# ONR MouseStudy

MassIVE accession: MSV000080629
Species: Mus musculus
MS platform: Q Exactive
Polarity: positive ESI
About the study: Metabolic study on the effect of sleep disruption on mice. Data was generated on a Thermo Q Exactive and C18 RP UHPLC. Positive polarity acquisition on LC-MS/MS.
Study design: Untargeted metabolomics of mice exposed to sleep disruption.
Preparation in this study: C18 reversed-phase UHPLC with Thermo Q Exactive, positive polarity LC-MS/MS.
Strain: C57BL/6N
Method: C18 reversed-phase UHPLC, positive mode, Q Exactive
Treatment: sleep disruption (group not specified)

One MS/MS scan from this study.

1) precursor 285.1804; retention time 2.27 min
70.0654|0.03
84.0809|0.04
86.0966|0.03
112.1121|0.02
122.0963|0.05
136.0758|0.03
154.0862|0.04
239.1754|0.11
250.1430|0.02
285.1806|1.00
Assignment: Ion C14H25N2O4+, likely [M+H]+ of C14H24N2O4; structure open.
Fragment ions: 285.1806: C14H25N2O4+ precursor; 250.1430: C14H20NO3+; 239.1754: C13H23N2O2+; 154.0862: C8H12NO2+; 136.0758: C8H10NO+; 122.0963: C8H12N+; 112.1121: C7H14N+; 86.0966: C5H12N+; 84.0809: C5H10N+; 70.0654: C4H8N+
Structure candidates for C14H24N2O4 [M+H]+, most likely first: CC(C)C(N=CCCC=NC(C(=O)O)C(C)C)C(=O)O (in silico) (0.08); CC(C)CC(N=CC=NC(CC(C)C)C(=O)O)C(=O)O (0.07); CC(C)C(NC(=O)C1(N)C2CCOC2C1(C)C)C(=O)O (0.03); none of these (0.82)
